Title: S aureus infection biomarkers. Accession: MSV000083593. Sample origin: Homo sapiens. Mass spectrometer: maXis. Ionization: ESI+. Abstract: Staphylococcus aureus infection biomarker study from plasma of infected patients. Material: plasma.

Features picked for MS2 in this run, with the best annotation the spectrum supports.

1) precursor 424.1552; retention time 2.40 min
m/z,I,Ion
86.0582,2,
88.0395,2,
91.0516,7,
102.0555,3,
114.0534,5,C5H8NO2+
116.0713,6,
128.0696,2,
130.0481,3,
132.0640,63,C5H10NO3+
144.0624,15,
157.0957,3,
160.0185,2,
160.0598,100,C6H10NO4+
161.0637,7,
162.0742,28,C6H12NO4+
172.0554,9,
173.0622,2,
190.0697,59,C7H12NO5+
191.0745,8,
261.1074,27,C10H17N2O6+
262.1162,7,C13H16N3O3+
291.1153,8,C11H19N2O7+
-> C15H26N3O11+; most likely C15H25N3O11 as [M+H]+. No structure assigned. Confidence 0.98.
Candidates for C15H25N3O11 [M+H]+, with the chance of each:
- O=C(O)CN(CCN(CC(=O)O)CC(=O)O)CCN(CC(=O)O)C(CO)C(=O)O (in silico): 11%
- O=C(O)CN(CCN(CC(=O)O)CC(CO)N(CC(=O)O)CC(=O)O)CC(=O)O: 7%
- O=C(O)CN(CCN(CC(=O)O)CC(=O)O)CCN(CC(=O)O)CC(O)C(=O)O (in silico): 7%
- something else: 75%

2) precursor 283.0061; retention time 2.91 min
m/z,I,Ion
117.0558,100,C8H7N+•
131.0695,12,
142.0659,12,
143.0716,45,C10H9N+•
144.0478,14,
145.0530,30,
158.0831,26,C10H10N2+•
169.0509,18,C11H7NO+•
187.0636,12,
194.9683,6,
195.9739,13,C8H7BrN+ (loss of C3H5NO2)
207.9751,8,C9H7BrN+ (loss of C2H5NO2)
220.9859,14,
221.9894,8,C10H9BrN+ (loss of CH3NO2)
222.9806,8,
223.9687,99,C9H7BrNO+ (loss of C2H5NO)
224.9727,19,
225.9650,72,
236.9981,9,
239.0042,9,
265.9814,15,C11H9BrNO2+ (loss of NH3)
267.9808,8,
-> C11H12BrN2O2+; most likely C11H11BrN2O2 as [M+H]+. No structure assigned. Confidence 0.98.
Candidates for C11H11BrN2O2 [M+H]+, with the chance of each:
- 5-Bromo-tryptophan, NC(Cc1c[nH]c2ccc(Br)cc12)C(=O)O: 46%
- 2-amino-3-(6-bromo-1H-indol-3-yl)propanoic acid, NC(Cc1c[nH]c2cc(Br)ccc12)C(=O)O: 16%
- something else: 38%

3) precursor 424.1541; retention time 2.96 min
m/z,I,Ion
91.0541,5,C7H7+
114.0519,4,
116.0714,6,
132.0643,55,C5H10NO3+
144.0652,12,C6H10NO3+
160.0593,100,C6H10NO4+
161.0630,10,
162.0775,18,C9H10N2O+•
163.0781,6,
172.0586,9,C7H10NO4+
190.0693,41,C7H12NO5+
238.0316,4,
261.0573,4,
261.1062,32,C10H17N2O6+
291.1189,7,
313.2024,7,
351.0121,6,
398.9224,4,
-> C15H26N3O11+; most likely C15H25N3O11 as [M+H]+. No structure assigned. Likely class: Carboxylic acids and derivatives. Confidence 0.98.
Candidates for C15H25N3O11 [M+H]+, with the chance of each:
- O=C(O)CN(CCN(CC(=O)O)CC(=O)O)CCN(CC(=O)O)C(CO)C(=O)O (in silico): 11%
- O=C(O)CN(CCN(CC(=O)O)CC(CO)N(CC(=O)O)CC(=O)O)CC(=O)O: 7%
- O=C(O)CN(CCN(CC(=O)O)CC(=O)O)CCN(CC(=O)O)CC(O)C(=O)O (in silico): 7%
- something else: 75%

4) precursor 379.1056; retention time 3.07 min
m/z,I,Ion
168.0659,4,
169.0752,31,
170.0753,5,
175.0330,2,
195.0563,3,C9H11N2OS+
211.0490,6,
213.0646,15,
228.0524,4,
229.0599,5,
231.0193,2,
233.0291,2,
259.0168,5,C12H7N2O3S+
260.0226,3,
277.0278,11,C12H9N2O4S+ (piece *S(=O)(=O)c1cnccc1Nc1cccc(C(=O)O)c1)
294.0530,100,C12H12N3O4S+ (piece *NS(=O)(=O)c1cnccc1Nc1cccc(C(=O)O)c1)
295.0547,13,
296.0525,3,
320.0327,8,C13H10N3O5S+ (piece *C(=O)NS(=O)(=O)c1cnccc1Nc1cccc(C(=O)O)c1)
-> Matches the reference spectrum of Torasemidecarboxylic acid. Formula C16H18N4O5S, ion [M+H]+, structure O=C(NC(C)C)NS(=O)(=O)c1cnccc1Nc1cccc(C(=O)O)c1.

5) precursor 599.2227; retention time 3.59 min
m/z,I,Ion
100.0764,6,
167.0718,4,
184.0754,4,C12H10NO+
194.0939,4,
196.0748,10,C13H10NO+
196.0989,12,C13H12N2+•
197.0766,3,
210.0917,4,
222.0904,30,C15H12NO+
223.0925,7,
240.1224,46,C12H18NO4+
241.1240,8,
248.1129,3,
255.0941,3,
283.1430,42,C17H19N2O2+
284.1471,13,
285.1213,5,C16H17N2O3+
423.1906,100,C24H27N2O5+
424.1941,43,
425.2045,3,
466.2091,3,
599.2278,18,
-> C30H35N2O11+; most likely C30H34N2O11 as [M+H]+. No structure assigned. Confidence 0.98.
Candidates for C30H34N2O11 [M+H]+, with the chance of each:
- COc1cc(OC2OC(C(=O)O)C(O)C(O)C2O)ccc1OCCNCC(O)COc1cccc2[nH]c3ccccc3c12 (in silico): 5%
- COc1ccc(OC2OC(C(=O)O)C(O)C(O)C2O)cc1OCCNCC(O)COc1cccc2[nH]c3ccccc3c12 (in silico): 3%
- COc1ccc(O)cc1OCCNCC(COc1cccc2[nH]c3ccccc3c12)OC1OC(C(=O)O)C(O)C(O)C1O (in silico): 3%
- something else: 89%

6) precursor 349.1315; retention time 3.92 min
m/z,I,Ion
125.0168,6,C5H5N2S+
168.0680,12,C5H14NO3S+
182.0830,3,C6H16NO3S+
183.0907,55,
184.0947,7,
198.0791,5,
199.0857,6,
201.0481,3,C11H9N2S+
215.1143,2,
219.0573,9,C11H11N2OS+
230.0504,8,
247.0521,9,C12H11N2O2S+ (piece *S(=O)(=O)c1cnccc1Nc1cccc(C)c1)
264.0793,100,C12H14N3O2S+ (piece *NS(=O)(=O)c1cnccc1Nc1cccc(C)c1)
265.0817,15,
266.0758,5,
290.0567,10,C13H12N3O3S+ (piece *C(=O)NS(=O)(=O)c1cnccc1Nc1cccc(C)c1)
-> [M+H]+ of Torasemide (C16H20N4O3S); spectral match. c1nccc(Nc2cccc(C)c2)c1S(=O)(=O)NC(=O)NC(C)C

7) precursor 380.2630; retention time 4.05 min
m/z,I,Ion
104.0714,3,
116.0691,12,C5H10NO2+
130.0844,4,
172.0949,3,
190.1060,32,C8H16NO4+
191.1080,4,
208.1166,100,C8H18NO5+
209.1185,7,
228.1954,2,
250.1272,8,C10H20NO6+
268.1368,34,C10H22NO7+
269.1406,3,
380.2616,23,C18H38NO7+ (precursor)
-> Ion formula C18H38NO7+; adduct and structure open. Likely class: Fatty Acyls. Confidence 0.94.

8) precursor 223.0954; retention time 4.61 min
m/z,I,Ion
91.0576,4,
93.0681,3,
107.0859,2,
109.0638,2,
111.0398,2,
113.0220,2,
121.0273,7,C7H5O2+
121.0638,3,
123.0421,2,
135.0434,11,C8H7O2+ (loss of C4H8O2)
135.0782,5,
136.0846,2,
139.0378,29,C7H7O3+ (loss of C5H8O)
152.0439,12,
153.0544,17,C8H9O3+ (loss of C4H6O)
154.0564,4,
163.0742,37,C10H11O2+ (loss of C2H4O2)
166.0621,2,
181.0854,100,C10H13O3+ (loss of C2H2O)
182.0873,13,
-> Ion formula C12H15O4+; adduct and structure open. Confidence 1.00.
Candidates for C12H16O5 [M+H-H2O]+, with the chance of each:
- CMPF, CCCc1oc(CCC(=O)O)c(C(=O)O)c1C: 30%
- something else: 70%

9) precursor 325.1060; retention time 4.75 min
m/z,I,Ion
129.0712,4,
131.0473,2,C9H7O+
137.0232,14,C7H5O3+
147.0803,9,C10H11O+
148.0832,2,
171.0737,3,
175.0382,2,C10H7O3+
179.0334,100,C9H7O4+
180.0372,11,
183.0793,3,C13H11O+
199.0730,3,C13H11O2+
207.0285,15,C10H7O5+
208.0312,3,
239.0664,9,
240.0754,2,
249.0583,3,
267.0646,79,C16H11O4+ (loss of C3H6O)
268.0656,19,
-> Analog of Warfarin (CC(=O)CC(c1ccccc1)c1c(O)oc2ccccc2c1=O); mass difference +15.9949, +O. That gives C19H16O5 ([M+H]+). Probably an extra oxygen (hydroxylated or oxidized form); the site is not known. Treat the relationship as a lead only.

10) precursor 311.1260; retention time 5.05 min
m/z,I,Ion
91.0527,4,
103.0534,2,
105.0694,11,C8H9+
107.0486,12,C7H7O+
121.0274,10,C7H5O2+
128.0608,2,
131.0484,3,
131.0846,3,
155.0838,5,C12H11+
163.0374,9,C9H7O3+
173.0233,3,
175.0380,100,C10H7O3+
176.0416,12,
183.0792,9,C13H11O+
189.0537,24,C11H9O3+
190.0576,2,
191.0328,13,C10H7O4+
215.0700,8,C13H11O3+ (loss of C6H8O)
223.0747,5,C15H11O2+ (loss of C4H8O2)
251.0694,58,C16H11O3+ (loss of C3H8O)
252.0728,11,
293.1160,4,C19H17O3+ (loss of H2O)
-> Ion formula C19H19O4+; adduct and structure open. Confidence 1.00.

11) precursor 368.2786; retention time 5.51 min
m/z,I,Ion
81.0691,7,C6H9+
83.0483,6,C5H7O+
84.0794,7,C5H10N+
85.0274,100,C4H5O2+
95.0846,15,C7H11+
103.0420,7,
105.0710,10,
107.0860,9,C8H11+
109.1021,7,
119.0844,12,C9H11+
121.0983,10,
123.1126,15,
129.0799,14,
133.0984,8,
144.1019,48,C7H14NO2+
147.1137,9,
163.1431,17,
189.1626,22,C14H21+
207.1714,12,
246.8833,7,
247.9358,8,
368.2773,64,C21H38NO4+ (precursor)
-> Ion formula C21H38NO4+; adduct and structure open. Confidence 1.00.

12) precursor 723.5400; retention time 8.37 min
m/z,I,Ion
86.0964,3,
146.9805,45,C2H5NaO4P+
184.0717,32,
185.0751,4,
280.2596,4,C16H35NNaO+
500.4785,4,
501.4859,2,
502.4987,3,
518.4850,4,
520.4986,3,
540.4735,100,
541.4777,39,
542.4881,69,
543.4928,17,
664.4673,51,C36H68NNaO6P+ (loss of C3H9N)
665.4700,24,
666.4806,42,C36H70NNaO6P+ (loss of C3H7N)
667.4841,11,
723.5408,21,C39H77N2NaO6P+ (precursor)
-> C39H77N2NaO6P+; most likely C39H77N2O6P as [M+Na]+. No structure assigned. Confidence 0.92.

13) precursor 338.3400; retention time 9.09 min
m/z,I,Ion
93.0684,56,C7H9+
95.0850,73,C7H11+
97.0641,61,C6H9O+
97.1010,72,C7H13+
100.0751,74,C5H10NO+
107.0842,84,C8H11+
109.1004,58,C8H13+
111.0792,74,C7H11O+
111.1155,33,C8H15+
114.0906,64,C6H12NO+
121.0998,90,C9H13+
123.1152,30,C9H15+
125.0948,43,C8H13O+
128.1051,35,
135.1159,100,C10H15+
139.1096,33,
149.1316,56,C11H17+
177.1631,31,C13H21+
296.3290,43,C20H42N+ (loss of C2H2O)
303.3029,28,C22H39+ (loss of H2O + NH3)
321.3148,29,C22H41O+ (loss of NH3)
338.3418,52,C22H44NO+ (precursor)
-> Ion formula C22H44NO+; adduct and structure open. Likely class: Fatty Acyls. Confidence 1.00.
